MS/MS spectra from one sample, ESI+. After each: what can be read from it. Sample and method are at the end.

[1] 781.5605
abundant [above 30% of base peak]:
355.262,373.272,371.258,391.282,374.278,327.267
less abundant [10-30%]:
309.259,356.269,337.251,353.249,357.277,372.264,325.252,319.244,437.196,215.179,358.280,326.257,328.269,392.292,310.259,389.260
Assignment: Peaks explained: 373.272 C24H37O3+, 371.258 C24H35O3+, 355.262 C24H35O2+. Composition C48H77O8+; not identified further. tR 3.0 min.

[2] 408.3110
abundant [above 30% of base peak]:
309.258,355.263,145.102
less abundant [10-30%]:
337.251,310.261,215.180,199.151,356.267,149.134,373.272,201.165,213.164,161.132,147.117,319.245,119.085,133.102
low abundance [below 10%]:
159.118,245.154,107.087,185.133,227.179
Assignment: Peaks explained: 355.263 C24H35O2+, 337.251 C24H33O+, 309.258 C23H33+, 215.180 C16H23+, 149.134 C11H17+, 145.102 C11H13+. [M+NH4]+ of C24H38O4. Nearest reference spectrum 12-Ketolithocholic acid, CC(CCC(=O)O)C1CCC2C3CCC4CC(O)CCC4(C)C3CC(=O)C12C; the fit is partial, so an isomer is as likely. tR 2.9 min.

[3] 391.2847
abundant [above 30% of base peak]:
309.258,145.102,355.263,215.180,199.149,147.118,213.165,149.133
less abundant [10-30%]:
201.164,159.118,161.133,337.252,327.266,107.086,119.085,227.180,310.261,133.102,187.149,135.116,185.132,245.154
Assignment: Fragments: 355.263 C24H35O2+, 309.258 C23H33+, 215.180 C16H23+, 145.102 C11H13+. Putatively 12-Ketolithocholic acid (C24H38O4, [M+H]+): CC(CCC(=O)O)C1CCC2C3CCC4CC(O)CCC4(C)C3CC(=O)C12C. tR 3.0 min.

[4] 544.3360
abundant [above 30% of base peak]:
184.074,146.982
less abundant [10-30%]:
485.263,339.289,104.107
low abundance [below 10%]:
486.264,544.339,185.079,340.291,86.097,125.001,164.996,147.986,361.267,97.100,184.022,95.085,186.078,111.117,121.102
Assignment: Main product ions: 485.263 C23H43NaO7P+, 146.982 C2H5NaO4P+. Composition C26H52NNaO7P+; not identified further. tR 3.7 min.

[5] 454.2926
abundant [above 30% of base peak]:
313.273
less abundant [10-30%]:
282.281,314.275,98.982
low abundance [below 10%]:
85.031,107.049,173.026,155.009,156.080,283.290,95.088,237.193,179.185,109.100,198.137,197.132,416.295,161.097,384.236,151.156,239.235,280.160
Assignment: Fragments: 313.273 C19H37O3+, 282.281 C18H36NO+. Level 3: LPE 16:0 | C21H44NO7P | [M+H]+. The spectrum gives chain length, not branching or attachment site. tR 3.5 min.

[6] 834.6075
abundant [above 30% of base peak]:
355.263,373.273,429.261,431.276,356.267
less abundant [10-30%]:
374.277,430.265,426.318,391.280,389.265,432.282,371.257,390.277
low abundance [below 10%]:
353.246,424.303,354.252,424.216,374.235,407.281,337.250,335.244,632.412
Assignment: Fragment formulas: 373.273 C24H37O3+, 355.263 C24H35O2+. Tentative composition C48H84NO10+. tR 2.7 min.

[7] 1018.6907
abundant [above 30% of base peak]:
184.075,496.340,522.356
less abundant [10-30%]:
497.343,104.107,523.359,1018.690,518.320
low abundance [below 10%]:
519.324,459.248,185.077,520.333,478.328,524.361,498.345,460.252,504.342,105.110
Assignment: Not annotated. tR 3.6 min.

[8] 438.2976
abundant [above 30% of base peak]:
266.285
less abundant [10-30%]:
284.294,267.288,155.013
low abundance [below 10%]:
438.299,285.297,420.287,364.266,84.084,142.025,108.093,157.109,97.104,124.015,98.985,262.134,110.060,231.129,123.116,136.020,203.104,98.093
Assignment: Main product ions: 284.294 C18H38NO+, 266.285 C18H36N+, 98.985 H4O4P+. C21H44NO6P, [M+H]+: LPE O-16:1 or an isomer (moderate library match). The chain is known only by its carbons and double bonds. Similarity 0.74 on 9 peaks. tR 3.7 min.

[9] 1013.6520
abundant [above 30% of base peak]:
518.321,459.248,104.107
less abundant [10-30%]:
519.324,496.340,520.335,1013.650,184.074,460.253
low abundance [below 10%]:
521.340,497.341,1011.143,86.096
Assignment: Composition C48H100N2NaO14P2+; not identified further. tR 3.5 min.

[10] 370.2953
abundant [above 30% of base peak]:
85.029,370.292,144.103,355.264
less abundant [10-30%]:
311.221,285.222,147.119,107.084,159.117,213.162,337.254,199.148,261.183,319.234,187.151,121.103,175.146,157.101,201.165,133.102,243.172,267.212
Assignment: Fragments: 311.221 C18H31O4+, 144.103 C7H14NO2+, 85.029 C4H5O2+. CAR 14:1, C21H39NO4, [M+H]+; acylcarnitine by its class-specific fragments. tR 3.3 min.

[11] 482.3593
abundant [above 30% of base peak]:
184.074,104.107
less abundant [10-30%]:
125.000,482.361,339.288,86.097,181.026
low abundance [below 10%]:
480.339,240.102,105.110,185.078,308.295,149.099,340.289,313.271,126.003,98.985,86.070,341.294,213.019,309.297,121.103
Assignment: Diagnostic: 104.107 choline. Level 3: C24H52NO6P | [M+H]+ | LPC O-16:0 or isomer. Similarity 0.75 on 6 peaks. tR 3.7 min.

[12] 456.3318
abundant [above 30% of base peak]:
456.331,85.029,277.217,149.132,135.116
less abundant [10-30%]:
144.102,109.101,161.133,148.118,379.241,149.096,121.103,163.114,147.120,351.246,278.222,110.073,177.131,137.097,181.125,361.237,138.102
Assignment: Fragment formulas: 277.217 C18H29O2+, 149.132 C11H17+, 85.029 C4H5O2+. Lipid: CAR 18:2;O2 (C25H45NO6, [M+H]+). The places of the oxygens and of any double bond are not determined. tR 2.8 min.

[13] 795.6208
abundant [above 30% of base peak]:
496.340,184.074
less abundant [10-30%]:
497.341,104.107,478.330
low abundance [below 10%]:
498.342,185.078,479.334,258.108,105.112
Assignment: Not annotated. tR 3.5 min.

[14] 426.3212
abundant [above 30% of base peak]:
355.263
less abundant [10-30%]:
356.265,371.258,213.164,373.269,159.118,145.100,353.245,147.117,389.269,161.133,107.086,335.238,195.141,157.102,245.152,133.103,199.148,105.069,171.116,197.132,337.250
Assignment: [M+NH4]+ of C24H40O5. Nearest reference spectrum cholic acid, C1C2C(C(O)CC3CC(O)CCC32C)C2CCC(C(C)CCC(=O)O)C2(C)C1O; the fit is partial, so an isomer is as likely. tR 2.7 min.

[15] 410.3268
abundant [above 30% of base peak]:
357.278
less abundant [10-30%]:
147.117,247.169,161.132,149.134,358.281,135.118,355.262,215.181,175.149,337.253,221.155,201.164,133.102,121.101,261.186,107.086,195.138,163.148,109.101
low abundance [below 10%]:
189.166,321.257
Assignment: Peaks explained: 357.278 C24H37O2+, 161.132 C12H17+, 149.134 C11H17+, 147.117 C11H15+. Tentative: Deoxycholic acid (C24H40O4, [M+NH4]+), C1CC2C(CC(O)C3(C)C(C(C)CCC(=O)O)CCC23)C2(C)CCC(O)CC12, or a close isomer. Could also be ChenoDeoxyCholic acid (CC(CCC(=O)O)C1CCC2C3C(O)CC4CC(O)CCC4(C)C3CCC12C). tR 3.2 min.

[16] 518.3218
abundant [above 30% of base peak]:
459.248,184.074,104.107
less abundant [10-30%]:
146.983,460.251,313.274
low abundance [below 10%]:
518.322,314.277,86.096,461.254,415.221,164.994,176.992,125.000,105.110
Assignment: Fragments: 459.248 C21H41NaO7P+, 415.221 C19H37NaO6P+, 313.274 C19H37O3+, 146.983 C2H5NaO4P+, 104.107 C5H14NO+, 86.096 C5H12N+. C24H50NO7P, [M+Na]+: LPC 16:0 or an isomer (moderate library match). Branching and the place of the chain on the backbone are not determined. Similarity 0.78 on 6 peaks. tR 3.6 min.

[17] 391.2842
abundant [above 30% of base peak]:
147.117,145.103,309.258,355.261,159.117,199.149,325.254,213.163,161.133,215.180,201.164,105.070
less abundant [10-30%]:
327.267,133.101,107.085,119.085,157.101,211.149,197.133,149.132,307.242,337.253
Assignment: Main product ions: 309.258 C23H33+, 147.117 C11H15+, 145.103 C11H13+. C24H38O4, [M+H]+: 12-Ketolithocholic acid or an isomer (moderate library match). CC(CCC(=O)O)C1CCC2C3CCC4CC(O)CCC4(C)C3CC(=O)C12C. tR 3.0 min.

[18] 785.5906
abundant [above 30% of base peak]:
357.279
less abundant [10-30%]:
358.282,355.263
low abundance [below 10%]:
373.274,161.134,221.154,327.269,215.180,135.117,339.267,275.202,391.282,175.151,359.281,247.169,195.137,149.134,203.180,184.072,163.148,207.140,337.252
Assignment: Assigned ions: 357.279 C24H37O2+, 355.263 C24H35O2+. Composition C48H81O8+; not identified further. tR 2.7 min.
Candidates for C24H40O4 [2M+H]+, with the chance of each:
  0.30 Deoxycholic acid, CC(CCC(=O)O)C1CCC2C3CCC4CC(O)CCC4(C)C3CC(O)C12C
  0.13 ChenoDeoxyCholic acid, CC(CCC(=O)O)C1CCC2C3C(O)CC4CC(O)CCC4(C)C3CCC12C
  0.05 Hyodeoxycholic acid, CC(CCC(=O)O)C1CCC2C3CC(O)C4CC(O)CCC4(C)C3CCC12C
  0.04 CC(CCC(=O)O)C1CCC2C3CCC4CC(O)CCC4(C)C3C(O)CC12C
  0.03 1beta,3alpha-Dihydroxy-5beta-cholan-24-oic Acid, CC(CCC(=O)O)C1CCC2C3CCC4CC(O)CC(O)C4(C)C3CCC12C
  0.45 not listed

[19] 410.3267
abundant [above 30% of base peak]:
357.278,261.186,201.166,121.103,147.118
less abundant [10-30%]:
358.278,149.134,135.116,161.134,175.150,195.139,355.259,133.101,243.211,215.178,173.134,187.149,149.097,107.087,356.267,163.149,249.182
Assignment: Fragments: 357.278 C24H37O2+, 201.166 C15H21+. [M+NH4]+ of C24H40O4. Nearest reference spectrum ChenoDeoxyCholic acid, CC(CCC(=O)O)C1CCC2C3C(O)CC4CC(O)CCC4(C)C3CCC12C; the fit is partial, so an isomer is as likely. The spectrum does not separate it from Deoxycholic acid (CC(CCC(=O)O)C1CCC2C3CCC4CC(O)CCC4(C)C3CC(O)C12C). tR 2.9 min.

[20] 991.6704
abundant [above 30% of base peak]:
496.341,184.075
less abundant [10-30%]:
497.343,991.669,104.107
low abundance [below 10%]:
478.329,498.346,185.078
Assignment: Composition C48H101N2O14P2+; not identified further. tR 3.5 min.

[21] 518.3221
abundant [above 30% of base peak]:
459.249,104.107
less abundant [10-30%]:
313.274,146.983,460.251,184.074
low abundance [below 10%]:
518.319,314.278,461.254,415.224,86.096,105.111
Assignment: Tentative: LPC 16:0 (C24H50NO7P, [M+Na]+). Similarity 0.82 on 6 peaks. tR 3.6 min.

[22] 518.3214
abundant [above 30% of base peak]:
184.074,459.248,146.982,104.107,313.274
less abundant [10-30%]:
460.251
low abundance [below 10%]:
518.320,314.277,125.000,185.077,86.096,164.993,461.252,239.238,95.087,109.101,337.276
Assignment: Peaks explained: 459.248 C21H41NaO7P+, 313.274 C19H37O3+, 146.982 C2H5NaO4P+, 104.107 C5H14NO+. Composition C24H50NNaO7P+; not identified further. Class: Glycerophospholipids. tR 3.5 min.

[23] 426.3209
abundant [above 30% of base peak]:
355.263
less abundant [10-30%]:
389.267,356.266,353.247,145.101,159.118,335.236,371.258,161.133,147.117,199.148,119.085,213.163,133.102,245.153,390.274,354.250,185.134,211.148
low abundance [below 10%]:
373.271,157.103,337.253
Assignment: Main product ions: 355.263 C24H35O2+, 161.133 C12H17+, 159.118 C12H15+, 145.101 C11H13+. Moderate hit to cholic acid, CC(CCC(=O)O)C1CCC2C3C(O)CC4CC(O)CCC4(C)C3CC(O)C12C; C24H40O5 as [M+NH4]+. The formula is firmer than the structure. tR 2.6 min.

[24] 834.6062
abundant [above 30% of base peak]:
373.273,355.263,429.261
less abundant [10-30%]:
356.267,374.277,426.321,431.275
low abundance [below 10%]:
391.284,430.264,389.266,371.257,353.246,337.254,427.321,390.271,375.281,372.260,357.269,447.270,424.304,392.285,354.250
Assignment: Assigned ions: 429.261 C33H33+, 426.321 C24H44NO5+, 373.273 C24H37O3+, 355.263 C24H35O2+. Composition C48H84NO10+; not identified further. tR 2.6 min.

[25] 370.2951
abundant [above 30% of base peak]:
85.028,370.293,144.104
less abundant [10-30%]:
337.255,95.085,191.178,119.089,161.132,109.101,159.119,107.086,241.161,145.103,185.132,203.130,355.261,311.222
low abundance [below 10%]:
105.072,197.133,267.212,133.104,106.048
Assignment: Fragments: 144.104 C7H14NO2+, 85.028 C4H5O2+. [M+H]+ of CAR 14:1, C21H39NO4 (rule-based lipid annotation). tR 3.3 min.

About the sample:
Organism or sample type: Mus musculus
MS platform: impact
Material: feces
Genotype: ApoE knockout
Data set: ApoE-Knockout Mice Hypoxia Antibiotics
Repository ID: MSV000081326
